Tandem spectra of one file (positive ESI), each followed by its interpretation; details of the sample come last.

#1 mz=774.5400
strong (>30%): 184.0733 [C5H15NO4P+] 385.2736 [C25H37O3+]
medium (5-30%): 185.0769 390.2768 [C20H41NO4P+] 292.2999 [C20H38N+] 91.0539 [C7H7+] 93.0696 [C7H9+] 119.0856 [C9H11+] 131.0854 [C10H11+] 105.0697 [C8H9+] 133.1013 [C10H13+]
weak (<5%): 186.0778 107.0855 [C8H11+] 145.1012 [C11H13+] 95.0853 [C7H11+]
Annotation?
Ion formula C45H77NO7P+; adduct and structure open. Class: Glycerophospholipids. Confidence 0.99. Retention 19.7 min.

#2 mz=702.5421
strong (>30%): 339.2895 [C21H39O3+]
medium (5-30%): 313.2738 [C19H37O3+] 364.2612 [C18H39NO4P+] 266.2844 [C18H36N+]
weak (<5%): 311.2584 [C19H35O3+]
What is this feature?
Likely formula C39H76NO7P ([M+H]+, ion C39H77NO7P+). Confidence 0.99. Retention 21.7 min.

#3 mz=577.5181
strong (>30%): 577.5189 [C37H69O4+ precursor] 95.0853 [C7H11+]
medium (5-30%): 109.1011 [C8H13+] 135.1169 [C10H15+] 265.2526 [C18H33O+] 121.1012 [C9H13+] 97.1010 [C7H13+] 123.1168 [C9H15+] 239.2370 [C16H31O+] 111.1168 [C8H15+] 149.1326 [C11H17+] 137.1325 [C10H17+] 247.2422 [C18H31+]
weak (<5%): 151.1482 [C11H19+] 107.0855 [C8H11+] 93.0696 [C7H9+] 165.1637 [C12H21+] 237.2211 [C16H29O+] 125.1325 [C9H17+] 163.1481 [C12H19+] 153.1275 [C10H17O+] 221.2269 [C16H29+] 219.2115 [C16H27+]
What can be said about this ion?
Ion formula C37H69O4+; adduct and structure open. Confidence 1.00. Retention 16.8 min.

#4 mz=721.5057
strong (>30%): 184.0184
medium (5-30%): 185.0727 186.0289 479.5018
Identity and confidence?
Unknown. Retention 21.2 min.

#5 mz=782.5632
strong (>30%): 146.9818 [C2H5NaO4P+] 599.5007 577.5188 184.0733 723.4941 [C39H73NaO8P+ (C3H9N lost)]
medium (5-30%): 782.5673 [C42H82NNaO8P+ precursor] 467.2538 [C23H41NaO6P+]
Best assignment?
Lipid PC 34:1 (C42H82NO8P, [M+Na]+); chains and positions are not fixed. Confidence 0.97. Retention 20.4 min.

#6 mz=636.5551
strong (>30%): 339.2893 [C21H39O3+] 337.2737 [C21H37O3+] 601.5200 [C39H69O4+ (H2O + NH3 lost)]
medium (5-30%): 95.0854 [C7H11+] 109.1008 [C8H13+] 121.1011 [C9H13+] 265.2519 [C18H33O+]
weak (<5%): 97.1009 [C7H13+] 123.1169 [C9H15+] 263.2357 [C18H31O+]
Best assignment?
diacylglycerol; DG 18:1_18:2; C39H70O5; [M+NH4]+. Chain lengths come from the fragments; sn-positions and double-bond positions are open. Retention 22.4 min.

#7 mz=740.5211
strong (>30%): 599.5031 [C39H67O4+] 313.2736 [C19H37O3+]
medium (5-30%): 203.1794 [C15H23+] 95.0853 [C7H11+] 119.0855 [C9H11+] 330.2792 [C22H36NO+] 133.1013 [C10H13+] 239.2368 [C16H31O+] 109.1010 [C8H13+] 91.0539 [C7H7+] 367.2841 [C22H39O4+] 105.0697 [C8H9+] 184.0734 [C5H15NO4P+] 93.0696 [C7H9+] 123.1167 [C9H15+]
weak (<5%): 121.1011 [C9H13+] 117.0698 [C9H9+] 269.2266 [C20H29+] 147.1167 [C11H15+] 131.0855 [C10H11+] 361.2735 [C23H37O3+] 282.2795 [C18H36NO+]
Annotation?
Ion formula C41H75NO8P+; adduct and structure open. Class: Glycerophospholipids. Confidence 1.00. Retention 19.0 min.

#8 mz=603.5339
strong (>30%): 603.5349 [C39H71O4+ precursor] 95.0853 [C7H11+] 109.1010 [C8H13+]
medium (5-30%): 123.1168 [C9H15+] 263.2371 [C18H31O+] 97.1010 [C7H13+] 137.1325 [C10H17+] 121.1012 [C9H13+] 135.1169 [C10H15+] 111.1167 [C8H15+] 93.0696 [C7H9+] 267.2682 [C18H35O+] 133.1012 [C10H13+] 175.1479 [C13H19+] 107.0854 [C8H11+] 149.1324 [C11H17+] 161.1324 [C12H17+] 147.1169 [C11H15+] 245.2269 [C18H29+] 119.0855 [C9H11+] 91.0539 [C7H7+] 163.1481 [C12H19+]
weak (<5%): 151.1482 [C11H19+] 105.0698 [C8H9+] 153.1275 [C10H17O+] 165.1647 [C12H21+] 249.2584 [C18H33+]
Identity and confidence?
Likely formula C39H72O5 ([M+H-H2O]+, ion C39H71O4+). Confidence 0.92. Retention 17.4 min.

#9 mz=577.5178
strong (>30%): 577.5181 [C37H69O4+ precursor] 95.0852 [C7H11+] 109.1009 [C8H13+]
medium (5-30%): 121.1011 [C9H13+] 97.1009 [C7H13+] 135.1167 [C10H15+] 123.1166 [C9H15+] 111.1166 [C8H15+] 265.2523 [C18H33O+] 149.1324 [C11H17+] 137.1324 [C10H17+] 237.2210 [C16H29O+] 239.2368 [C16H31O+] 93.0695 [C7H9+] 107.0852 [C8H11+]
weak (<5%): 247.2416 [C18H31+] 219.2107 [C16H27+] 151.1481 [C11H19+] 163.1485 [C12H19+] 267.2682 [C18H35O+] 153.1272 [C10H17O+] 111.0807 [C7H11O+] 165.1633 [C12H21+] 125.1322 [C9H17+]
What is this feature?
Ion formula C37H69O4+; adduct and structure open. Confidence 1.00. Retention 16.9 min.

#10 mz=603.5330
strong (>30%): 603.5346 [C39H71O4+ precursor] 95.0853 [C7H11+] 109.1010 [C8H13+]
medium (5-30%): 123.1167 [C9H15+] 263.2370 [C18H31O+] 97.1009 [C7H13+] 137.1325 [C10H17+] 93.0696 [C7H9+] 133.1013 [C10H13+] 121.1011 [C9H13+] 135.1169 [C10H15+] 267.2682 [C18H35O+] 107.0855 [C8H11+] 161.1325 [C12H17+] 111.1167 [C8H15+] 147.1167 [C11H15+] 175.1481 [C13H19+] 119.0855 [C9H11+] 163.1480 [C12H19+] 149.1324 [C11H17+] 151.1481 [C11H19+]
weak (<5%): 245.2258 [C18H29+] 91.0539 [C7H7+] 105.0698 [C8H9+] 153.1273 [C10H17O+] 249.2573 [C18H33+] 189.1640 [C14H21+]
Identity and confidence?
Likely formula C39H72O5 ([M+H-H2O]+, ion C39H71O4+). Confidence 0.92. Retention 21.2 min.

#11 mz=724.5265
strong (>30%): 361.2737 [C23H37O3+] 364.2609 [C18H39NO4P+]
medium (5-30%): 266.2844 [C18H36N+] 203.1795 [C15H23+] 119.0855 [C9H11+] 133.1012 [C10H13+] 129.0546 [C6H9O3+] 95.0853 [C7H11+] 121.1012 [C9H13+] 269.2266 [C20H29+] 93.0696 [C7H9+] 105.0698 [C8H9+] 107.0855 [C8H11+] 131.0856 [C10H11+] 147.1168 [C11H15+] 157.1012 [C12H13+] 117.0699 [C9H9+] 171.1167 [C13H15+]
weak (<5%): 135.1168 [C10H15+] 109.1010 [C8H13+] 145.1012 [C11H13+] 185.1326 [C14H17+]
What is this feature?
Ion formula C41H75NO7P+; adduct and structure open. Confidence 1.00. Retention 20.0 min.

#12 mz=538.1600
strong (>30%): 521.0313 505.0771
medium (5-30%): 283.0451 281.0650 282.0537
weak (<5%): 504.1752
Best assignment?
Unknown. Retention 18.4 min.

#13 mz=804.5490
strong (>30%): 621.4858 146.9818 [C2H5NaO4P+]
medium (5-30%): 745.4788 [C41H71NaO8P+ (C3H9N lost)] 599.5035 [C39H67O4+] 313.2737 [C19H37O3+] 804.5522 [C44H80NNaO8P+ precursor]
weak (<5%): 489.2381 [C25H39NaO6P+]
What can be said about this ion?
Likely formula C44H80NO8P ([M+Na]+, ion C44H80NNaO8P+). Confidence 0.95. Retention 18.6 min.

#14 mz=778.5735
strong (>30%): 387.2893 [C25H39O3+]
medium (5-30%): 392.2922 [C20H43NO4P+] 294.3156 [C20H40N+] 361.2737 [C23H37O3+] 93.0696 [C7H9+] 95.0853 [C7H11+] 184.0732 [C5H15NO4P+] 91.0539 [C7H7+] 119.0855 [C9H11+] 121.1011 [C9H13+] 133.1013 [C10H13+] 105.0698 [C8H9+] 107.0853 [C8H11+]
weak (<5%): 131.0854 [C10H11+] 418.3087
Annotation?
Ion formula C45H81NO7P+; adduct and structure open. Class: Glycerophospholipids. Confidence 1.00. Retention 22.0 min.

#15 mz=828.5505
strong (>30%): 645.4866 146.9820 [C2H5NaO4P+] 646.4895
medium (5-30%): 623.5053 769.4799 [C43H71NaO8P+ (C3H9N lost)] 624.5081 647.4982 770.4836 513.2391 [C27H39NaO6P+]
Annotation?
Likely formula C46H80NO8P ([M+Na]+, ion C46H80NNaO8P+). Class: Glycerophospholipids. Confidence 0.94. Retention 18.1 min.

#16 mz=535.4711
strong (>30%): 535.4720 [C34H63O4+ precursor] 109.1010 [C8H13+] 95.0853 [C7H11+] 121.1011 [C9H13+]
medium (5-30%): 135.1169 [C10H15+] 209.1901 [C14H25O+] 97.1010 [C7H13+] 123.1167 [C9H15+] 191.1795 [C14H23+] 253.2526 [C17H33O+] 111.1167 [C8H15+] 149.1324 [C11H17+] 93.0696 [C7H9+] 107.0854 [C8H11+] 137.1325 [C10H17+]
weak (<5%): 111.0804 [C7H11O+] 235.2411 [C17H31+] 153.1272 [C10H17O+] 151.1483 [C11H19+]
Best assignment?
Ion formula C34H63O4+; adduct and structure open. Confidence 0.95. Retention 17.9 min.

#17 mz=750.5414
strong (>30%): 387.2892 [C25H39O3+] 361.2736 [C23H37O3+]
medium (5-30%): 364.2609 [C18H39NO4P+] 390.2766 [C20H41NO4P+] 119.0854 [C9H11+] 266.2843 [C18H36N+] 292.2997 [C20H38N+] 95.0853 [C7H11+] 203.1794 [C15H23+] 133.1012 [C10H13+] 91.0539 [C7H7+] 93.0696 [C7H9+] 121.1011 [C9H13+] 105.0697 [C8H9+] 107.0854 [C8H11+] 131.0855 [C10H11+]
weak (<5%): 147.1167 [C11H15+] 135.1169 [C10H15+] 109.1010 [C8H13+] 129.0546 [C6H9O3+] 145.1010 [C11H13+]
Annotation?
Ion formula C43H77NO7P+; adduct and structure open. Confidence 1.00. Retention 20.2 min.

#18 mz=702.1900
strong (>30%): 236.9842 239.0615 431.0349 237.9789
medium (5-30%): 429.0367 653.0862 669.0483 430.0299 [C17H12F3NO7P+] 355.0914 684.8671 357.0553
weak (<5%): 313.1174 311.1121 [C15H19O7+]
Best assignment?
Formula only (level 4): C31H35F3NO12P, [M+H]+. Retention 19.4 min.

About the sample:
Organism or sample type: Homo sapiens
Instrument: LTQ Velos ETD
Material: blood plasma
Clinical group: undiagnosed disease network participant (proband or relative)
Method: LC-MS/MS lipidomics, positive mode
Data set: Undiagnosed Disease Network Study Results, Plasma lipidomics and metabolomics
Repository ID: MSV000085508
